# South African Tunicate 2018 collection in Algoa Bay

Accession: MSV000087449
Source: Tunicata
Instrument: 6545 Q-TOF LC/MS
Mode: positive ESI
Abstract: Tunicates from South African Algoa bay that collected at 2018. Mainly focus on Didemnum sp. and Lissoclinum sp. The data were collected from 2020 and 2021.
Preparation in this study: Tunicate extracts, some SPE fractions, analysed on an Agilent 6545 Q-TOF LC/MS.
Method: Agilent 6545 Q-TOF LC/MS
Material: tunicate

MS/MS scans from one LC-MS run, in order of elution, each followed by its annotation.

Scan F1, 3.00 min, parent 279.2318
Dominant (above 60% of base peak)	67.0533 [C5H7+],81.0701 [C6H9+],95.0848 [C7H11+]
Major (25-60%)	55.0550 [C4H7+],57.0696 [C4H9+],93.0710,105.0691 [C8H9+],135.0820,157.1197,201.0473
Minor (5-25%)	68.0583,69.0682,89.0599,107.0858 [C8H11+],135.1149,137.1328 [C10H17+],145.1003 [C11H13+],159.1158,167.0153,175.1461,202.0511,260.8917
Best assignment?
Composition C18H31O2+; not identified further.

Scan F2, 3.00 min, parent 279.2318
Dominant (above 60% of base peak)	65.0392 [C5H5+],67.0545 [C5H7+],77.0393 [C6H5+]
Major (25-60%)	51.0220 [C4H3+],55.0524,55.9350,66.0402,78.0402,107.0589
Minor (5-25%)	57.0338 [C3H5O+],68.0573,101.0181,129.0411,129.0687,131.0604,152.0893,153.0683,192.0865,197.0805,216.0664
Trace (below 5%)	198.0658
What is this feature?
Composition C18H31O2+; not identified further.
Chance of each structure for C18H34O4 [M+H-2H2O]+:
- Dibutyl sebacate, CCCCOC(=O)CCCCCCCCC(=O)OCCCC (0.30)
- something else (0.70)

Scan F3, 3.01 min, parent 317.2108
Dominant (above 60% of base peak)	77.0391 [C6H5+],91.0538 [C7H7+],129.0692 [C10H9+]
Major (25-60%)	55.0533 [C4H7+],56.9653,68.0575,81.0692 [C6H9+]
Minor (5-25%)	66.9853,67.0533 [C5H7+],69.0703 [C5H9+],71.0481,72.9352,79.0532 [C6H7+],82.0359,105.0676,117.0693 [C9H9+],121.0641 [C8H9O+],146.0666,153.0728,157.1014 [C12H13+],170.1061,285.1254
Best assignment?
Composition C20H29O3+; not identified further.
Chance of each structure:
- PGI2, CCCCCC(O)C=CC1C(O)CC2OC(=CCCCC(=O)O)CC21 as [M+H-2H2O]+ (0.09)
- PGD2 (LMFA03010004), CCCCCC(O)C=CC1C(=O)CC(O)C1CC=CCCCC(=O)O as [M+H-2H2O]+ (0.06)
- 15-deoxy-PGJ2, CCCCCC=CC=C1C(=O)C=CC1CC=CCCCC(=O)O as [M+H]+ (0.05)
- CCCCCCC=CC1C=CC(=O)C1=CC=CCCCC(=O)O as [M+H]+ (0.03)
- something else (0.77)

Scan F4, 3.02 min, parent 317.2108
Dominant (above 60% of base peak)	69.0693 [C5H9+],91.0535 [C7H7+],105.0689 [C8H9+]
Major (25-60%)	55.0173 [C3H3O+],67.0541 [C5H7+],79.0536 [C6H7+],84.0513,87.0452,93.0679,107.0855 [C8H11+],119.0850 [C9H11+],131.0841,133.1016 [C10H13+],143.0828,145.1000,197.1324 [C15H17+],300.1969
Minor (5-25%)	119.0503,123.0465,155.0870,223.0928,241.1960 [C18H25+]
What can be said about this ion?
Composition C20H29O3+; not identified further.

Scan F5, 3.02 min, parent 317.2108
Dominant (above 60% of base peak)	55.0547 [C4H7+],77.0379 [C6H5+],93.0700 [C7H9+],105.0700 [C8H9+]
Major (25-60%)	53.0392 [C4H5+],65.0384 [C5H5+],67.0531,79.0538 [C6H7+],91.0524,117.0687,118.0702,123.8914,129.0655,130.0764,143.0802,165.0701 [C13H9+],178.0778,188.1185 [C13H16O+•],196.1216
Minor (5-25%)	115.0534 [C9H7+],146.0703,199.1488 [C15H19+]
Which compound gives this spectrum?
Composition C20H29O3+; not identified further.

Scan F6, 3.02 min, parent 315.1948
Dominant (above 60% of base peak)	187.1112 [C13H15O+],199.1111 [C14H15O+],271.2072
Major (25-60%)	67.0550 [C5H7+],71.0483 [C4H7O+],85.1013 [C6H13+],102.0901,107.0872,119.0849 [C9H11+],129.0676,143.0821,147.0798 [C10H11O+],149.0953 [C10H13O+],169.1022,174.0981,213.1625 [C16H21+],215.1421 [C15H19O+],227.1425 [C16H19O+],261.1854 [C17H25O2+],269.2055,270.1936,315.1914
Which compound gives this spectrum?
Composition C20H27O3+; not identified further.

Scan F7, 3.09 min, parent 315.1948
Dominant (above 60% of base peak)	55.0178 [C3H3O+],131.0858 [C10H11+],187.1104
Major (25-60%)	55.0547 [C4H7+],67.0533 [C5H7+],79.0537 [C6H7+],81.0690 [C6H9+],91.0556,93.0687,95.0852 [C7H11+],107.0489 [C7H7O+],107.0842,109.0633,117.0681,129.0688 [C10H9+],141.0687,145.0641 [C10H9O+],145.1003 [C11H13+],156.0873
Minor (5-25%)	57.0344 [C3H5O+],183.1162 [C14H15+],185.1296
Identity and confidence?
Composition C20H27O3+; not identified further.

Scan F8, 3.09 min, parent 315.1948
Dominant (above 60% of base peak)	77.0387 [C6H5+],79.0539 [C6H7+],91.0536 [C7H7+]
Major (25-60%)	55.0185 [C3H3O+],67.0541 [C5H7+],81.0685,105.0680,115.0541 [C9H7+],172.0864
Minor (5-25%)	56.0506,58.0642,60.9501,65.0385 [C5H5+],69.0318,78.0406,93.0692 [C7H9+],117.0678,119.0851 [C9H11+],127.0515,152.0592,165.0708 [C13H9+],167.0855 [C13H11+]
What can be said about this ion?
Composition C20H27O3+; not identified further.

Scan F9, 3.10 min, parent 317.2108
Dominant (above 60% of base peak)	55.0179 [C3H3O+],55.0545 [C4H7+],91.0539 [C7H7+],105.0685
Major (25-60%)	56.0491,57.0237,69.0703 [C5H9+],77.0381 [C6H5+],78.0414,79.0538 [C6H7+],95.0847 [C7H11+],109.0626,117.0682,131.0847 [C10H11+],133.0629
Minor (5-25%)	70.0409,80.0481,81.0699 [C6H9+],96.0562,119.0856 [C9H11+],141.0695 [C11H9+],144.0917
Annotation?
Composition C20H29O3+; not identified further.
Chance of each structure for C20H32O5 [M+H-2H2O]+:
- PGI2, CCCCCC(O)C=CC1C(O)CC2OC(=CCCCC(=O)O)CC21 (0.16)
- something else (0.84)

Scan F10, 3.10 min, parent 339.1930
Dominant (above 60% of base peak)	67.0550 [C5H7+],95.0852 [C7H11+],97.0997,109.0631 [C5H10NaO+],242.1411
Major (25-60%)	57.0709,83.0483 [C5H7O+],84.9589,137.0817,145.1018 [C11H13+],170.1040,170.1280,175.1113 [C12H15O+],198.1370,202.0965 [C11H15NaO2+•],209.1318 [C16H17+],238.1324 [C15H19NaO+•]
Minor (5-25%)	141.0698 [C11H9+],203.1805,223.1459,282.8431,300.2405
Annotation?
Composition C20H28NaO3+; not identified further. Another ion of the same compound would help confirm this.

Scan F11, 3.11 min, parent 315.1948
Dominant (above 60% of base peak)	55.0185 [C3H3O+],93.0696 [C7H9+],145.1010 [C11H13+]
Major (25-60%)	53.0387 [C4H5+],55.0549 [C4H7+],57.0708 [C4H9+],67.0550 [C5H7+],77.0383 [C6H5+],81.0715,84.9585,91.0539 [C7H7+],94.9814,97.0639 [C6H9O+],108.0558,121.0989,142.0787,159.1160 [C12H15+],171.1140,175.1122 [C12H15O+],187.1115 [C13H15O+],190.1218,197.1281
What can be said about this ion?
Composition C20H27O3+; not identified further.

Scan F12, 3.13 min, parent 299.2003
Dominant (above 60% of base peak)	55.0542 [C4H7+],145.1004 [C11H13+]
Major (25-60%)	55.0186 [C3H3O+],57.0696 [C4H9+],75.0170,79.0543 [C6H7+],91.0541 [C7H7+],105.0707 [C8H9+],115.0542 [C9H7+],119.0841,127.0527,129.0698 [C10H9+],142.0750,143.0845 [C11H11+],157.1004 [C12H13+]
Minor (5-25%)	58.0653,95.0866,114.9657,135.1033,146.0690,154.0782 [C12H10+•],160.0859
Annotation?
Composition C20H27O2+; not identified further.

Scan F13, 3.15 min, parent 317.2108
Dominant (above 60% of base peak)	55.0544 [C4H7+],67.0540 [C5H7+],91.0544 [C7H7+]
Major (25-60%)	55.0186 [C3H3O+],77.0379 [C6H5+],79.0536 [C6H7+],81.0689 [C6H9+],95.0833,127.0549 [C10H7+],128.0612 [C10H8+•],129.0701 [C10H9+]
Minor (5-25%)	51.0238 [C4H3+],71.0481,80.0607,81.0343 [C5H5O+],95.0607,117.0677,121.0611,121.0989,145.0647 [C10H9O+],154.0766,180.8210
What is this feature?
Composition C20H29O3+; not identified further.
Chance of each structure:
- PGI2, CCCCCC(O)C=CC1C(O)CC2OC(=CCCCC(=O)O)CC21 as [M+H-2H2O]+ (0.06)
- Prostaglandin H2, CCCCCC(O)C=CC1C2CC(OO2)C1CC=CCCCC(=O)O as [M+H-2H2O]+ (0.04)
- 15-deoxy-PGJ2, CCCCCC=CC=C1C(=O)C=CC1CC=CCCCC(=O)O as [M+H]+ (0.03)
- something else (0.87)

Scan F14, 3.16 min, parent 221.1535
Dominant (above 60% of base peak)	55.0541 [C4H7+],67.0530,79.0539 [C6H7+],81.0703 [C6H9+],95.0487 [C6H7O+],137.0590 [C8H9O2+]
Major (25-60%)	53.0381 [C4H5+],69.0344 [C4H5O+],71.0125 [C3H3O2+],91.0541 [C7H7+],111.0781,135.0424,149.0591 [C9H9O2+],154.0754
Minor (5-25%)	55.0169 [C3H3O+],78.0398,95.9821,96.0516,104.0546,105.0320,109.0627,123.0453
Annotation?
Composition C14H21O2+; not identified further.

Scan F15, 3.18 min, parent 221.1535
Dominant (above 60% of base peak)	79.0546 [C6H7+],81.0687,91.0535 [C7H7+],95.0485 [C6H7O+],137.0579
Major (25-60%)	53.0390 [C4H5+],55.0546 [C4H7+],65.0385 [C5H5+],67.0525
Minor (5-25%)	55.0183 [C3H3O+],99.9220,107.0499 [C7H7O+],107.0849 [C8H11+],108.0553,109.0615,116.9430,123.0458
Annotation?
Composition C14H21O2+; not identified further.

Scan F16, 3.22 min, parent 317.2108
Dominant (above 60% of base peak)	79.0545 [C6H7+]
Major (25-60%)	69.0700 [C5H9+],77.0389 [C6H5+],91.0530,92.0598,94.0400,105.0696 [C8H9+],117.0687,128.0602,129.0702 [C10H9+],158.0964,167.0867
Minor (5-25%)	55.0528,69.0326 [C4H5O+],80.0577,83.0498 [C5H7O+],93.0689 [C7H9+],116.0607,119.0852 [C9H11+],121.0653 [C8H9O+],171.0798 [C12H11O+],207.0657
Identity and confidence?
Composition C20H29O3+; not identified further.
Chance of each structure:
- PGI2, CCCCCC(O)C=CC1C(O)CC2OC(=CCCCC(=O)O)CC21 as [M+H-2H2O]+ (0.06)
- 15-deoxy-PGJ2, CCCCCC=CC=C1C(=O)C=CC1CC=CCCCC(=O)O as [M+H]+ (0.03)
- Prostaglandin H2, CCCCCC(O)C=CC1C2CC(OO2)C1CC=CCCCC(=O)O as [M+H-2H2O]+ (0.03)
- something else (0.88)

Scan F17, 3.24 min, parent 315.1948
Dominant (above 60% of base peak)	77.0383 [C6H5+],79.0536 [C6H7+],91.0529
Major (25-60%)	53.0391 [C4H5+],55.0544 [C4H7+],67.0544 [C5H7+],81.0687,105.0680,128.0612 [C10H8+•]
Minor (5-25%)	58.0652,91.0388 [C3H7O3+],98.9224,107.0475,117.0680,119.0846 [C9H11+],129.0711,142.0739,143.0833,157.1003 [C12H13+],166.0762,193.1007,223.1331 [C13H19O3+]
Best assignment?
Composition C20H27O3+; not identified further.

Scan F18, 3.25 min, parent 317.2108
Dominant (above 60% of base peak)	79.0533 [C6H7+],91.0540 [C7H7+],107.0489 [C7H7O+]
Major (25-60%)	56.0503,81.0338 [C5H5O+],84.9591,93.0680,95.0860 [C7H11+],98.9912,105.0690 [C8H9+],107.0849 [C8H11+],119.0823,161.0948,173.1318 [C13H17+],200.1191 [C14H16O+•],220.8817
Minor (5-25%)	57.0694 [C4H9+],81.0696 [C6H9+],110.0690,110.9735,159.1162 [C12H15+],164.1126
What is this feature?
Composition C20H29O3+; not identified further.

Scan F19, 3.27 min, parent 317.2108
Dominant (above 60% of base peak)	57.0703 [C4H9+],79.0540 [C6H7+],119.0851 [C9H11+]
Major (25-60%)	73.0656 [C4H9O+],77.0362,81.0696 [C6H9+],91.0538 [C7H7+],93.0697 [C7H9+],107.0843,117.0691 [C9H9+],145.1009 [C11H13+],155.0841,163.1127,197.0936
Minor (5-25%)	67.0538 [C5H7+],81.0331 [C5H5O+],85.0638 [C5H9O+],95.0839,97.0651 [C6H9O+],146.1026,157.0976,171.1127
Annotation?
Composition C20H29O3+; not identified further.

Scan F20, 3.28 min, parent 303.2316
Dominant (above 60% of base peak)	55.0545 [C4H7+],67.0548 [C5H7+],81.0691 [C6H9+],91.0544 [C7H7+],131.0857 [C10H11+]
Major (25-60%)	72.0517,77.0390 [C6H5+],79.0544 [C6H7+],80.0545,103.0542 [C8H7+],105.0684,107.0847 [C8H11+],108.0881,117.0692 [C9H9+],132.0936 [C10H12+•],143.0856 [C11H11+],147.0794 [C10H11O+],147.1150,159.0825,160.1211
Minor (5-25%)	119.0863 [C9H11+],137.0581
Best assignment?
Composition C20H31O2+; not identified further.

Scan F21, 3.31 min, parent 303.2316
Dominant (above 60% of base peak)	67.0545 [C5H7+],81.0687,107.0856 [C8H11+],131.0857 [C10H11+]
Major (25-60%)	57.0702 [C4H9+],69.0699 [C5H9+],71.0488 [C4H7O+],91.0528,95.0858 [C7H11+],117.0690 [C9H9+],119.0856 [C9H11+],120.0880,133.1000,141.0677,163.0724,169.0999,173.1317 [C13H17+],205.1214 [C13H17O2+],205.1564,243.2102 [C18H27+],267.2112 [C20H27+],303.2314 [precursor]
Annotation?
Composition C20H31O2+; not identified further.

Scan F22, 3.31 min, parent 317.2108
Dominant (above 60% of base peak)	69.0692 [C5H9+],79.0541 [C6H7+]
Major (25-60%)	67.0537 [C5H7+],77.0370,81.0694 [C6H9+],82.0731,91.0547 [C7H7+],93.0700 [C7H9+],102.0900,107.0476,108.0893,117.0685,127.0521,137.1321 [C10H17+],149.0951 [C10H13O+],151.0771,159.1158 [C12H15+],160.0823,173.1315 [C13H17+],215.1387,275.1260
Minor (5-25%)	83.0485 [C5H7O+]
Annotation?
Composition C20H29O3+; not identified further.

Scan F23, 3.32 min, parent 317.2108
Dominant (above 60% of base peak)	79.0527,91.0540 [C7H7+],119.0854 [C9H11+]
Major (25-60%)	55.0182 [C3H3O+],55.0551 [C4H7+],69.0704 [C5H9+],78.0463 [C6H6+•],105.0325 [C7H5O+],105.0682,132.0565 [C9H8O+•],144.0896,185.0965 [C13H13O+]
Minor (5-25%)	57.0713,58.9603,60.0437,65.0391 [C5H5+],93.0710,129.0690 [C10H9+],141.0702 [C11H9+],145.0664,167.0856 [C13H11+],171.0801 [C12H11O+]
What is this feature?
Composition C20H29O3+; not identified further.

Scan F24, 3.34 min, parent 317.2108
Dominant (above 60% of base peak)	67.0540 [C5H7+],105.0695 [C8H9+]
Major (25-60%)	55.0549 [C4H7+],77.0386 [C6H5+],79.0545 [C6H7+],81.0691 [C6H9+],91.0544 [C7H7+],117.0684,121.0635,128.0607,131.0863 [C10H11+],144.0936 [C11H12+•],157.1016 [C12H13+],159.0768
Minor (5-25%)	71.0471,95.0470,103.0553,134.0669,155.0868,171.0790,195.0928,227.8365
Which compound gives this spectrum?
Composition C20H29O3+; not identified further.

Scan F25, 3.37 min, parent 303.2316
Dominant (above 60% of base peak)	105.0693 [C8H9+]
Major (25-60%)	55.0540 [C4H7+],56.0565,67.0551 [C5H7+],69.0703 [C5H9+],81.0702 [C6H9+],91.0538 [C7H7+],93.0693 [C7H9+],118.0865,147.1163 [C11H15+]
Minor (5-25%)	95.0831,106.0699,107.0854 [C8H11+],121.0986,122.1045,130.0776 [C10H10+•],132.0886,145.1009 [C11H13+],161.0951 [C11H13O+],163.0728,201.9581,242.8283
Which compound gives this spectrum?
Composition C20H31O2+; not identified further.
